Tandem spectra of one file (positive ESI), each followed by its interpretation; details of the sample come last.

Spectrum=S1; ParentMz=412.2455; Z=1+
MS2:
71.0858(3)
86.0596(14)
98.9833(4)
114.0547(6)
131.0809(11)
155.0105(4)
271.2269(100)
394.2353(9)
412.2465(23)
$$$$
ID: Fragments are those of a lysophosphatidylethanolamine. Mass fits LPE 13:0, C18H38NO7P, as [M+H]+. RT = 10.7 min.
Peaks:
m/z 86.0596 C4H8NO+
m/z 114.0547 C5H8NO2+
m/z 271.2269 C16H31O3+ (loss of C2H8NO4P)
m/z 394.2353 C18H37NO6P+ (loss of H2O)
m/z 412.2465 C18H39NO7P+ (precursor)

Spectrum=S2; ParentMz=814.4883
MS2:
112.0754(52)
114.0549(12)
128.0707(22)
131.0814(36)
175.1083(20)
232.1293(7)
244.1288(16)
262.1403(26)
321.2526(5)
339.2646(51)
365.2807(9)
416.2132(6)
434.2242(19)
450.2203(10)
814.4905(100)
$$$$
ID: Not annotated. RT = 10.5 min

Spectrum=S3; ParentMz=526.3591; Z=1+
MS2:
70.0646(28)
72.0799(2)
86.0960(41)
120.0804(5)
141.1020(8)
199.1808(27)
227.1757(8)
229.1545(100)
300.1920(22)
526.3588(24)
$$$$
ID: C26H48N5O6+; most likely C26H47N5O6 as [M+H]+. No structure assigned. Confidence 0.98. RT = 6.5 min.
Peaks:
m/z 70.0646 C4H8N+
m/z 86.0960 C5H12N+
m/z 120.0804 C8H10N+
m/z 141.1020 C7H13N2O+
m/z 199.1808 C11H23N2O+
m/z 227.1757 C12H23N2O2+
m/z 229.1545 C11H21N2O3+
m/z 300.1920 C14H26N3O4+
m/z 526.3588 C26H48N5O6+ (precursor)

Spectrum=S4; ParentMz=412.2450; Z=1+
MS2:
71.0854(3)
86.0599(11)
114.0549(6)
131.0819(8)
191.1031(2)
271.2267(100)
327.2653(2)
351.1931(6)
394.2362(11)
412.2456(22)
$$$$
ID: lysophosphatidylethanolamine; LPE 13:0; C18H38NO7P; [M+H]+. RT = 10.7 min.
Peaks:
m/z 86.0599 C4H8NO+
m/z 114.0549 C5H8NO2+
m/z 271.2267 C16H31O3+ (loss of C2H8NO4P)
m/z 351.1931 C16H32O6P+ (loss of C2H7NO)
m/z 394.2362 C18H37NO6P+ (loss of H2O)
m/z 412.2456 C18H39NO7P+ (precursor)

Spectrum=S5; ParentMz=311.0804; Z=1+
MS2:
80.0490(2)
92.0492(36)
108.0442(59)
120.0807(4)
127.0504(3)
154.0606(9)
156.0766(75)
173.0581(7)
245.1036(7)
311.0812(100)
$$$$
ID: C12H14N4O4S, seen as [M+H]+. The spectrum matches Sulfadimethoxine, COc1cc(NS(=O)(=O)c2ccc(N)cc2)nc(OC)n1 (MSI level 2). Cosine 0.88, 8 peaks. RT = 7.0 min.
Peaks:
m/z 80.0490 C5H6N+
m/z 92.0492 C6H6N+ from *c1ccc(N)cc1
m/z 108.0442 C6H6NO+
m/z 127.0504 C5H7N2O2+ (loss of C7H8N2O2S)
m/z 154.0606 C6H8N3O2+ from *Nc1cc(OC)nc(OC)n1
m/z 156.0766 C6H10N3O2+ from *Nc1cc(OC)nc(OC)n1
m/z 245.1036 C12H13N4O2+ (loss of H2O2S)
m/z 311.0812 C12H15N4O4S+ (precursor)

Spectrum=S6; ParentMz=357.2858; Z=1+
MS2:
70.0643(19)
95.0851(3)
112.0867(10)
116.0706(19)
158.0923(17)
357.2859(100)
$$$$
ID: C18H37N4O3+; most likely C18H36N4O3 as [M+H]+. No structure assigned. Confidence 0.99. RT = 10.7 min.
Peaks:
m/z 70.0643 C4H8N+
m/z 95.0851 C7H11+
m/z 112.0867 C5H10N3+
m/z 116.0706 C5H10NO2+
m/z 158.0923 C6H12N3O2+ (loss of C12H25NO)
m/z 357.2859 C18H37N4O3+ (precursor)

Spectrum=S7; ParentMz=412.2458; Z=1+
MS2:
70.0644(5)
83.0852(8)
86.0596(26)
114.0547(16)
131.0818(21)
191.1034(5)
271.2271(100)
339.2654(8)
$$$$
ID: lysophosphatidylethanolamine; LPE 13:0; C18H38NO7P; [M+H]+. RT = 10.5 min.
Peaks:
m/z 70.0644 C4H8N+
m/z 83.0852 C6H11+
m/z 86.0596 C4H8NO+
m/z 114.0547 C5H8NO2+
m/z 271.2271 C16H31O3+ (loss of C2H8NO4P)

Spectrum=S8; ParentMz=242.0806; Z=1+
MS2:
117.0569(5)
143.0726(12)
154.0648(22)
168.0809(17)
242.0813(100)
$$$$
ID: C14H12NO3+; most likely C14H11NO3 as [M+H]+. No structure assigned. Confidence 0.97. RT = 7.8 min.
Peaks:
m/z 154.0648 C11H8N+ (loss of C3H4O3)
m/z 168.0809 C12H10N+ (loss of C2H2O3)
m/z 242.0813 C14H12NO3+ (precursor)

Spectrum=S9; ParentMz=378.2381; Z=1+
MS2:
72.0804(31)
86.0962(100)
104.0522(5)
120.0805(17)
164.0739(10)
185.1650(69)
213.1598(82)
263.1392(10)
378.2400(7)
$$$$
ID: C20H32N3O4+; most likely C20H31N3O4 as [M+H]+. No structure assigned. Confidence 0.98. RT = 6.1 min.
Ranked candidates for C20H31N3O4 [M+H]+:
Ile-Val-Phe, CCC(C)C(N)C(=O)NC(C(=O)NC(Cc1ccccc1)C(=O)O)C(C)C (0.44)
Leu-Val-Phe, CC(C)CC(N)C(=O)NC(C(=O)NC(Cc1ccccc1)C(=O)O)C(C)C (0.04)
Val-Ile-Phe, CCC(C)C(NC(=O)C(N)C(C)C)C(=O)NC(Cc1ccccc1)C(=O)O (0.03)
other (0.49)
Peaks:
m/z 72.0804 C4H10N+
m/z 86.0962 C5H12N+
m/z 120.0805 C8H10N+
m/z 185.1650 C10H21N2O+ (loss of C10H11NO3)
m/z 213.1598 C11H21N2O2+ (loss of C9H11NO2)
m/z 263.1392 C14H19N2O3+ (loss of C6H13NO)
m/z 378.2400 C20H32N3O4+ (precursor)

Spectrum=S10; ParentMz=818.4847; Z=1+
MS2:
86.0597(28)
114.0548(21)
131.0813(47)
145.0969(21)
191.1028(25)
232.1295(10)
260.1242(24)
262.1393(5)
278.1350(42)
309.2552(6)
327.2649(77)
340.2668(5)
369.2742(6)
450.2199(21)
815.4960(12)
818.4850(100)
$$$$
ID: C37H68N7O13+; most likely C37H67N7O13 as [M+H]+. No structure assigned. Class: Carboxylic acids and derivatives. Confidence 0.96. RT = 10.5 min.
Ranked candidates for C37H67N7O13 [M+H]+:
CC(=O)N(O)CCCC(NC(=O)C(CO)NC(=O)C(CCCN(O)C(C)=O)NC(=O)C(CCCN(O)C(C)=O)NC(=O)CCCCCCCCCC(C)C)C(=O)O (in silico) (0.11)
CCCCCCCCCCCCC(=O)NC(CCCN(O)C(C)=O)C(=O)NC(CCCN(O)C(C)=O)C(=O)NC(CO)C(=O)NC(CCCN(O)C(C)=O)C(=O)O (in silico) (0.06)
CCC(C)CCCCCCCCC(=O)NC(CCCN(O)C(C)=O)C(=O)NC(CCCN(O)C(C)=O)C(=O)NC(CO)C(=O)NC(CCCN(O)C(C)=O)C(=O)O (in silico) (0.03)
other (0.80)
Peaks:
m/z 86.0597 C4H8NO+
m/z 114.0548 C5H8NO2+
m/z 131.0813 C5H11N2O2+
m/z 145.0969 C6H13N2O2+
m/z 327.2649 C18H35N2O3+
m/z 340.2668 C12H34N7O4+
m/z 818.4850 C37H68N7O13+ (precursor)

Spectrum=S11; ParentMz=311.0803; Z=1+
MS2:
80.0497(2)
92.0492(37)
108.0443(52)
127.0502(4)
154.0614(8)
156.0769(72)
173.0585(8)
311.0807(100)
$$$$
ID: Neutral formula C12H14N4O4S ([M+H]+); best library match Sulfadimethoxine, SMILES COc1cc(NS(=O)(=O)c2ccc(N)cc2)nc(OC)n1. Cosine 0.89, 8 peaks. RT = 7.0 min.
Peaks:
m/z 80.0497 C5H6N+
m/z 92.0492 C6H6N+ from *c1ccc(N)cc1
m/z 108.0443 C6H6NO+
m/z 127.0502 C5H7N2O2+ (loss of C7H8N2O2S)
m/z 154.0614 C6H8N3O2+ from *Nc1cc(OC)nc(OC)n1
m/z 156.0769 C6H10N3O2+ from *Nc1cc(OC)nc(OC)n1
m/z 311.0807 C12H15N4O4S+ (precursor)

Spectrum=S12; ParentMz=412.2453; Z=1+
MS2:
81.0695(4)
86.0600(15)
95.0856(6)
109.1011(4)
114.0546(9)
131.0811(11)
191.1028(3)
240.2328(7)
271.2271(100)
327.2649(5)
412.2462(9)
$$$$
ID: Fragments are those of a lysophosphatidylethanolamine. Mass fits LPE 13:0, C18H38NO7P, as [M+H]+. The spectrum gives chain length, not branching or attachment site. RT = 10.6 min.
Peaks:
m/z 86.0600 C4H8NO+
m/z 95.0856 C7H11+
m/z 114.0546 C5H8NO2+
m/z 240.2328 C15H30NO+ (loss of C3H9O6P)
m/z 271.2271 C16H31O3+ (loss of C2H8NO4P)
m/z 412.2462 C18H39NO7P+ (precursor)

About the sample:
Organism or sample type: Vibrio
Acquired on: impact II
Preparation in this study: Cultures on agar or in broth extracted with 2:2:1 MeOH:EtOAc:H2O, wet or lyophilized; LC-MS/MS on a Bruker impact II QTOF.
Strain: MCA25
Medium: agar
Extract: Lyophilized
Data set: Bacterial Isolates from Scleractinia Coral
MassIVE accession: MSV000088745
